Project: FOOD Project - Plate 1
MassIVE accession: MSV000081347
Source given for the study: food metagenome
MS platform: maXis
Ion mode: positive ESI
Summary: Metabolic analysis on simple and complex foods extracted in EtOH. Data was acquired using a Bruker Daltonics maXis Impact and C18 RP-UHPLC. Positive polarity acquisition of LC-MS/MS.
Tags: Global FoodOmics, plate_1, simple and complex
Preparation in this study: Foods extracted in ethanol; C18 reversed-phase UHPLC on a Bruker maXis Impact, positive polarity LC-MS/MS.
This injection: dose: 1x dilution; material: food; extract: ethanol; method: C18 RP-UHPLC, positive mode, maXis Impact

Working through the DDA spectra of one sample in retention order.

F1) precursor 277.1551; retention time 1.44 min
132.0447 100% = C8H6NO+, 218.0814 74% = C12H12NO3+ (C3H9N lost), 190.0870 67% = C11H12NO2+ (C4H9NO lost), 146.0602 51% = C9H8NO+, 219.0857 11%,
191.0909 8%, 277.1562 8% = C15H21N2O3+ precursor, 133.0483 7%, 147.0640 7%, 87.0442 4% = C4H7O2+
-> Best ion formula, uncertain: C15H21N2O3+. (p = 0.81).
Ranked candidates for C15H21N2O3 [M]+: C[N+](C)(C)CCOC(=O)CC1C(=O)Nc2ccccc21 (in silico) 0.13; not listed 0.87

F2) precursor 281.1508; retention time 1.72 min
177.0554 100% = C10H9O3+, 145.0292 65% = C9H5O2+, 281.1503 21% = C14H21N2O4+ precursor, 117.0322 17%, 147.0909 17%,
149.0599 10% = C9H9O2+, 178.0579 10%, 146.0303 5%
-> Ion C14H21N2O4+, likely [M+H]+ of C14H20N2O4; structure open. Likely class: Cinnamic acids and derivatives. (p = 0.96).
Ranked candidates for C14H20N2O4 [M+H]+: COc1cc(C=CC(O)=NCCC(O)CN)ccc1O 0.21; COc1cc(C=CC(=O)N(O)CCCCN)ccc1O 0.19; COc1cc(C=CC(=O)NCC(O)CCN)ccc1O 0.15; not listed 0.45

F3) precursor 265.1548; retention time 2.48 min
177.0552 100% = C10H9O3+ feruloyl acylium, 145.0287 97% = C9H5O2+, 117.0336 22% = C8H5O+, 178.0584 16%, 149.0601 13% = C9H9O2+,
120.0811 9%, 146.0338 5%
-> [M+H]+, C14H20N2O3, COc1cc(C=CC(=O)NCCCCN)ccc1O, Feruloylputrescine [level 2]. Class: Cinnamic acids and derivatives.

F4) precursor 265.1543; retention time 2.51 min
145.0291 100% = C9H5O2+, 177.0549 95% = C10H9O3+ feruloyl acylium, 149.0595 23% = C9H9O2+, 117.0333 16% = C8H5O+, 146.0335 13%,
178.0578 8%, 89.0389 5% = C7H5+
-> C14H20N2O3, seen as [M+H]+. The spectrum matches Feruloylputrescine, COc1cc(C=CC(=O)NCCCCN)ccc1O (MSI level 2). (Phenylpropanoids and polyketides > Cinnamic acids and derivatives)

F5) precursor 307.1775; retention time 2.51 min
177.0547 100% = C10H9O3+, 145.0290 41% = C9H5O2+, 178.0584 20%, 131.1305 9%, 307.1754 8% = C15H23N4O3+ precursor,
149.0598 6% = C9H9O2+, 117.0356 5%, 146.0315 5%, 248.1260 4%
-> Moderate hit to Feruloyl agmatine, COc1cc(C=CC(=O)NCCCCN=C(N)N)ccc1O; C15H22N4O3 as [M+H]+. The formula is firmer than the structure. (Phenylpropanoids and polyketides / Cinnamic acids and derivatives)

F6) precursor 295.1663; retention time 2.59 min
136.0759 100% = C8H10NO+, 119.0496 23% = C8H7O+, 91.0542 12% = C7H7+, 137.0784 8%, 129.1030 6% = C6H13N2O+,
120.0792 4%
-> [M+H]+ of C15H22N2O4: H-Tyr-Leu-OH, CC(C)CC(NC(=O)C(N)Cc1ccc(O)cc1)C(=O)O, or an isomer much like it. Likely class: Carboxylic acids and derivatives. (p = 0.95).
Ranked candidates for C15H22N2O4 [M+H]+: H-Tyr-Leu-OH, CC(C)CC(NC(=O)C(N)Cc1ccc(O)cc1)C(=O)O 0.40; H-Tyr-Ile-OH, CCC(C)C(NC(=O)C(N)Cc1ccc(O)cc1)C(=O)O 0.09; not listed 0.51

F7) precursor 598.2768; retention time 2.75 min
598.2767 100% = C31H40N3O9+ precursor, 436.2238 53% = C25H30N3O4+, 265.0867 22% = C17H13O3+, 348.1237 17% = C21H18NO4+, 437.2271 15%,
581.2510 13% = C31H37N2O9+ (NH3 lost), 419.1979 12% = C25H27N2O4+, 172.1449 5% = C8H18N3O+, 582.2538 5%, 291.0662 5% = C18H11O4+,
349.1261 4%, 266.0893 4%, 420.2003 3%, 418.2112 3%, 347.1393 3% = C21H19N2O3+,
365.1494 2% = C21H21N2O4+, 155.1187 2% = C8H15N2O+
-> Ion C31H40N3O9+, likely [M+H]+ of C31H39N3O9; structure open. Likely class: Organooxygen compounds. (p = 0.97).
Ranked candidates for C31H39N3O9 [M+H]+: O=C1C=Cc2ccc(OC3OC(CO)C(O)C(O)C3O)c(c2)Oc2ccc(cc2)C=CC(=O)NCCCNCCCCN1 0.46; O=C1C=Cc2ccc(cc2)Oc2cc(ccc2OC2OC(CO)C(O)C(O)C2O)C=CC(=O)NCCCNCCCCN1 (in silico) 0.06; not listed 0.48

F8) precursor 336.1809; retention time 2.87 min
207.0652 100% = C11H11O4+, 175.0395 43% = C10H7O3+, 157.1084 29%, 131.1291 28%, 114.1031 25%,
120.0809 24% = C8H10N+, 110.0718 22%, 147.0443 22% = C9H7O2+, 84.0812 18% = C5H10N+, 86.0963 16% = C5H12N+,
129.1014 15%, 231.0625 14%, 286.0702 13%, 194.0881 11%, 208.0672 9%,
70.0654 8% = C4H8N+, 177.0555 8% = C10H9O3+, 157.1346 8%, 323.0898 7%, 328.1204 7%,
234.0233 7%, 179.0684 6%
-> Ion C18H26NO5+, likely [M+H]+ of C18H25NO5; structure open. (p = 0.90).
Ranked candidates for C18H25NO5 [M+H]+: Senecionine, CC=C1CC(C)C(C)(O)C(=O)OCC2=CCN3CCC(OC1=O)C23 0.07; CCCCN(C)C(=O)C=Cc1cc(OC)c(OC(C)=O)c(OC)c1 0.03; not listed 0.90

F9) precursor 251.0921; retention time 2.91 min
175.0395 100% = C10H7O3+ (C3H8O2 lost), 251.0922 84% = C13H15O5+ precursor, 147.0444 72% = C9H7O2+, 207.0657 61% = C11H11O4+ (C2H4O lost), 119.0495 42% = C8H7O+,
164.0468 16% = C9H8O3+•, 91.0542 15%, 179.0710 14% = C10H11O3+ (C3H4O2 lost), 176.0430 10%, 157.0403 9%,
236.0685 8%, 163.0396 7%, 148.0479 7%, 235.0604 7%, 208.0698 5%,
135.0445 5% = C8H7O2+, 132.0208 5%, 136.0520 5%, 149.0226 5% = C8H5O3+, 190.0626 5%,
118.0418 5%
-> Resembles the [M+H]+ spectrum of Sinapic acid (COc1cc(C=CC(=O)O)cc(OC)c1O, m/z 225.0757); the precursor differs by +C2H2. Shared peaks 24, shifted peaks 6. That gives C13H14O5 ([M+H]+). Suggests C2H2 more (two carbons and a double bond). The scaffold is a hypothesis.

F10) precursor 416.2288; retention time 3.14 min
202.1082 100% = C9H16NO4+, 216.1228 38% = C10H18NO4+, 145.0497 25% = C6H9O4+, 123.1164 23% = C9H15+, 416.2274 19% = C20H34NO8+ precursor,
159.0663 13% = C7H11O4+, 203.1112 12%, 129.1021 7%, 188.0717 6% = C11H10NO2+, 115.0402 6% = C5H7O3+,
228.1235 6% = C11H18NO4+, 162.0760 6% = C6H12NO4+, 201.1250 5%, 110.0706 5%, 317.1726 5%,
102.0923 5% = C5H12NO+, 217.1263 5%, 173.1295 4%, 99.0463 4%
-> Ion C20H34NO8+, likely [M+H]+ of C20H33NO8; structure open. (p = 0.91).
Ranked candidates for C20H33NO8 [M+H]+: COC(=O)CCC(=O)OC1CC(C)(C)N(CCOC(=O)CCC(=O)O)C(C)(C)C1 (in silico) 0.21; not listed 0.79

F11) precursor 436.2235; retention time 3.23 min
348.1239 100% = C21H18NO4+ (C4H12N2 lost), 436.2236 96% = C25H30N3O4+ precursor, 419.1974 69% = C25H27N2O4+ (NH3 lost), 291.0666 64% = C18H11O4+, 265.0871 50% = C17H13O3+,
349.1280 26%, 420.2015 21%, 290.0807 18% = C18H12NO3+, 347.1399 15% = C21H19N2O3+ (C4H11NO lost), 203.0943 15% = C12H13NO2+•,
146.0367 15% = C9H6O2+•, 293.0804 14% = C18H13O4+, 145.0285 14% = C9H5O2+, 292.0684 13%, 266.0887 10%,
418.2135 10% = C25H28N3O3+ (H2O lost), 263.0695 8%, 172.1456 8% = C8H18N3O+, 155.1182 8% = C8H15N2O+, 362.1404 7% = C22H20NO4+ (C3H10N2 lost),
365.1497 7% = C21H21N2O4+ (C4H9N lost), 202.0867 6% = C12H12NO2+
-> Ion C25H30N3O4+, likely [M+H]+ of C25H29N3O4; structure open. (p = 0.98).
Ranked candidates for C25H29N3O4 [M+H]+: Cadabicine, O=C1C=Cc2ccc(O)c(c2)Oc2ccc(cc2)C=CC(=O)NCCCNCCCCN1 0.28; O=C1C=Cc2ccc(cc2)Oc2cc(ccc2O)C=CC(=O)NCCCNCCCCN1 (in silico) 0.08; not listed 0.64

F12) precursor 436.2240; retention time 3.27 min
436.2246 100% = C25H30N3O4+ precursor, 348.1244 76% = C21H18NO4+ (C4H12N2 lost), 291.0639 29% = C16H9N3O3+•, 419.1946 25%, 265.0889 20%,
349.1299 18%, 129.1014 16%, 145.0289 12% = C9H5O2+, 347.1405 11% = C21H19N2O3+ (C4H11NO lost), 290.0840 8%,
263.0699 8% = C17H11O3+, 110.0738 8%, 203.0986 7%, 418.2129 7% = C25H28N3O3+ (H2O lost), 292.0696 6%,
365.1517 6% = C21H21N2O4+ (C4H9N lost), 420.2054 6%, 375.1200 6%, 350.1405 6% = C21H20NO4+ (C4H10N2 lost), 120.0802 6% = C8H10N+,
136.0756 6% = C8H10NO+, 84.0834 5%
-> Ion C25H30N3O4+, likely [M+H]+ of C25H29N3O4; structure open. (p = 0.95).
Ranked candidates for C25H29N3O4 [M+H]+: Cadabicine, O=C1C=Cc2ccc(O)c(c2)Oc2ccc(cc2)C=CC(=O)NCCCNCCCCN1 0.28; O=C1C=Cc2ccc(cc2)Oc2cc(ccc2O)C=CC(=O)NCCCNCCCCN1 (in silico) 0.08; not listed 0.64

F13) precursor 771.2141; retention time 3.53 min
207.0657 100% = C11H11O4+, 369.1206 11%, 705.1827 11% = C36H33O15+ (CH6O3 lost), 175.0410 10%, 208.0694 8%,
681.1832 7% = C34H33O15+ (C3H6O3 lost), 337.0728 7% = C19H13O6+, 735.1957 6% = C37H35O16+ (2 H2O lost), 651.1705 6% = C33H31O14+, 367.0836 6% = C20H15O7+,
391.0830 6% = C22H15O7+, 615.1525 5%, 753.2041 5% = C37H37O17+ (H2O lost), 379.0829 5% = C21H15O7+, 313.0701 5% = C17H13O6+,
427.1041 5% = C22H19O9+, 409.0968 5% = C15H21O13+, 283.0614 5% = C16H11O5+, 249.0766 4% = C13H13O5+, 147.0452 4% = C9H7O2+,
491.2248 4% = C33H31O4+, 585.1412 4%
-> Composition C37H39O18+; not identified further. (p = 0.99)

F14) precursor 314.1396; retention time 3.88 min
177.0544 100% = C10H9O3+ feruloyl acylium, 145.0288 70% = C9H5O2+, 121.0652 67% = C8H9O+, 117.0340 15% = C8H5O+, 149.0605 11% = C9H9O2+,
178.0583 9%, 93.0700 9% = C7H9+, 103.0549 7% = C8H7+, 146.0323 5%, 122.0686 5%
-> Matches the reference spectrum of feruloyltyramine. Formula C18H19NO4, ion [M+H]+, structure COc1cc(C=CC(=O)NCCc2ccc(O)cc2)ccc1O. (Benzenoids / Phenols)

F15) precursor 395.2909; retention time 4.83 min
377.2799 100% = C22H37N2O3+ (H2O lost), 330.2433 95% = C21H32NO2+ (CH7NO2 lost), 359.2696 87% = C22H35N2O2+ (2 H2O lost), 245.1907 62% = C17H25O+, 163.0763 60% = C10H11O2+,
147.0809 56% = C10H11O+, 273.1856 53%, 360.2580 53%, 175.0761 46% = C11H11O2+, 151.0755 42% = C9H11O2+,
175.1120 32% = C12H15O+, 161.0969 31% = C11H13O+, 255.1745 31%, 203.1069 29% = C13H15O2+, 227.1797 29%,
185.0961 25% = C13H13O+, 81.0702 25% = C6H9+, 70.0657 24% = C4H8N+, 135.0811 23% = C9H11O+, 378.2826 22%,
189.0915 20% = C12H13O2+, 157.1014 20% = C12H13+
-> Ion C22H39N2O4+, likely [M+H]+ of C22H38N2O4; structure open. (p = 0.77)

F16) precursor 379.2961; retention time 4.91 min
344.2592 100% = C22H34NO2+ (H2O + NH3 lost), 361.2857 94% = C22H37N2O2+ (H2O lost), 147.0808 48% = C10H11O+, 163.0759 40% = C10H11O2+, 273.1858 40%,
175.0759 38% = C11H11O2+, 245.1905 35% = C17H25O+, 151.0755 31% = C9H11O2+, 175.1122 25% = C12H15O+, 345.2631 25%,
362.2887 24%, 161.0965 21% = C11H13O+, 203.1071 20% = C13H15O2+, 255.1746 19%, 227.1796 17%,
123.1171 16% = C9H15+, 189.0918 16% = C12H13O2+, 185.0965 16% = C13H13O+, 157.1017 16% = C12H13+, 290.2122 15% = C18H28NO2+ (C4H11NO lost),
81.0704 15% = C6H9+, 135.0810 15% = C9H11O+
-> Best ion formula, uncertain: C22H39N2O3+. (p = 0.54)

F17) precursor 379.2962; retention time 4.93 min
344.2593 100% = C22H34NO2+ (H2O + NH3 lost), 361.2857 95% = C22H37N2O2+ (H2O lost), 147.0811 49% = C10H11O+, 163.0758 43% = C10H11O2+, 273.1859 40%,
245.1908 39% = C17H25O+, 175.0757 37% = C11H11O2+, 151.0761 32% = C9H11O2+, 175.1123 25% = C12H15O+, 362.2879 24%,
161.0964 24% = C11H13O+, 345.2626 24%, 255.1750 23%, 203.1072 19% = C13H15O2+, 227.1801 19%,
81.0703 18% = C6H9+, 189.0916 17% = C12H13O2+, 135.0809 16% = C9H11O+, 185.0964 16% = C13H13O+, 290.2125 15% = C18H28NO2+ (C4H11NO lost),
123.1172 15% = C9H15+, 157.1018 15% = C12H13+
-> Best ion formula, uncertain: C22H39N2O3+. (p = 0.54)

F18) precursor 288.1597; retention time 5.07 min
203.0703 100% = C12H11O3+ (C5H11N lost), 137.0602 36% = C8H9O2+, 115.0547 17% = C9H7+, 143.0486 16% = C10H7O+, 160.0515 15% = C10H8O2+•,
171.0460 14%, 188.0481 13% = C11H8O3+•, 204.0744 12%, 288.1584 12% = C17H22NO3+ precursor, 175.0754 9% = C11H11O2+,
161.0592 7% = C10H9O2+, 152.1084 6%, 138.0609 4%
-> Composition C17H22NO3+; not identified further. Likely class: Phenols. (p = 1.00)

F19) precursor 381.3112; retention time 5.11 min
381.3131 100% = C22H41N2O3+ precursor, 346.2736 63% = C22H36NO2+ (H2O + NH3 lost), 364.2855 31% = C22H38NO3+ (NH3 lost), 363.3032 29%, 72.0810 19% = C4H10N+,
237.2211 14% = C16H29O+, 328.2639 12% = C22H34NO+ (2 H2O + NH3 lost), 347.2779 12%, 91.0532 12%, 97.0652 11% = C6H9O+,
131.0854 11% = C10H11+, 117.0705 9% = C9H9+, 223.2097 9%, 79.0544 9% = C6H7+, 107.0842 9%,
113.0600 9% = C6H9O2+, 365.2892 9%, 135.1178 8% = C10H15+, 229.2002 8%, 121.1021 8% = C9H13+,
265.2181 8%, 203.1813 7%
-> Composition C22H41N2O3+; not identified further. (p = 0.98)

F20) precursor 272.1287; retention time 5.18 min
201.0551 100% = C12H9O3+ (C4H9N lost), 135.0445 59% = C8H7O2+, 143.0491 33% = C10H7O+, 115.0542 32% = C9H7+, 171.0441 26% = C11H7O2+,
173.0595 14% = C11H9O2+ (C5H9NO lost), 272.1296 13% = C16H18NO3+ precursor, 202.0587 12%, 159.0440 9% = C10H7O2+, 136.0484 6%,
137.0832 4%, 172.0484 4%
-> Level 2: Piperyline | C16H17NO3 | [M+H]+ | C1CCN(C(=O)C=CC=Cc2ccc3c(c2)OCO3)C1. Belongs to Benzodioxoles.

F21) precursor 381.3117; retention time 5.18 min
346.2751 100% = C22H36NO2+ (H2O + NH3 lost), 363.3018 88% = C22H39N2O2+ (H2O lost), 151.0762 57% = C9H11O2+, 163.0758 53% = C10H11O2+, 275.2003 40%,
292.2271 32% = C18H30NO2+ (C4H11NO lost), 347.2788 26%, 364.3029 21%, 247.2068 17% = C17H27O+, 135.0808 16% = C9H11O+,
257.1909 16%, 149.0966 11% = C10H13O+, 175.1122 11% = C12H15O+, 165.0909 11% = C10H13O2+, 276.2048 10%,
147.0808 9% = C10H11O+, 381.3124 8% = C22H41N2O3+ precursor, 205.1230 8% = C13H17O2+, 177.0919 7% = C11H13O2+, 72.0806 7% = C4H10N+,
163.1125 6% = C11H15O+, 145.1013 6% = C11H13+
-> Best ion formula, uncertain: C22H41N2O3+. (p = 0.55)

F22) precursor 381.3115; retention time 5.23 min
346.2748 100% = C22H36NO2+ (H2O + NH3 lost), 363.3017 95% = C22H39N2O2+ (H2O lost), 151.0761 67% = C9H11O2+, 163.0759 57% = C10H11O2+, 275.2024 49%,
292.2269 33% = C18H30NO2+ (C4H11NO lost), 364.3038 24%, 347.2789 24%, 381.3116 24% = C22H41N2O3+ precursor, 135.0810 19% = C9H11O+,
257.1916 19%, 72.0816 19% = C4H10N+, 247.2061 18% = C17H27O+, 350.3069 17%, 175.1125 14% = C12H15O+,
149.0967 14% = C10H13O+, 207.1015 12% = C12H15O3+, 147.0811 11% = C10H11O+, 123.0813 11% = C8H11O+, 165.0911 10% = C10H13O2+,
164.0773 10%, 208.1064 10%
-> Best ion formula, uncertain: C22H41N2O3+. (p = 0.55)

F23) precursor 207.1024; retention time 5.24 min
115.0546 100% = C9H7+ (C3H8O3 lost), 147.0810 70% = C10H11O+ (C2H4O2 lost), 132.0577 63% = C9H8O+•, 175.0758 37% = C11H11O2+ (CH4O lost), 117.0689 35%,
107.0493 26% = C7H7O+, 207.1017 24% = C12H15O3+ precursor, 91.0542 23% = C7H7+, 128.0602 20%, 131.0500 20% = C9H7O+ (C3H8O2 lost),
129.0705 20% = C10H9+ (C2H6O3 lost), 146.0731 20% = C10H10O+•, 143.0500 18% = C10H7O+ (C2H8O2 lost), 145.0648 18% = C10H9O+ (C2H6O2 lost), 116.0597 13%,
160.0521 12% = C10H8O2+•, 119.0852 11% = C9H11+ (C3H4O3 lost), 104.0629 11% = C8H8+•, 176.0805 11%, 177.0545 11% = C10H9O3+ (C2H6 lost),
192.0790 9%, 163.0780 9%
-> Composition C12H15O3+; not identified further. (p = 1.00).
Ranked candidates for C12H14O3 [M+H]+: 1,3-dimethoxy-5,6-dihydronaphthalen-2-ol, COc1cc2c(c(OC)c1O)C=CCC2 0.07; 4-[(1E)-buta-1,3-dienyl]-2,6-dimethoxyphenol, C=CC=Cc1cc(OC)c(O)c(OC)c1 0.05; not listed 0.88

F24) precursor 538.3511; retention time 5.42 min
184.0736 100% = C5H15NO4P+, 104.1072 25% = C5H14NO+, 538.3511 22% = C26H53NO8P+ precursor, 518.3255 7%, 185.0766 6%,
125.0000 5% = C2H6O4P+, 520.3376 4%
-> Ion C26H53NO8P+, likely [M+H]+ of C26H52NO8P; structure open. Likely class: Glycerophospholipids. (p = 0.98)

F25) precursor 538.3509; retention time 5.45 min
184.0736 100% = C5H15NO4P+, 104.1073 25% = C5H14NO+, 538.3505 20% = C26H53NO8P+ precursor, 476.2452 7%, 185.0777 7%,
518.3269 6%, 125.0000 4% = C2H6O4P+
-> Ion C26H53NO8P+, likely [M+H]+ of C26H52NO8P; structure open. Likely class: Glycerophospholipids. (p = 0.98)
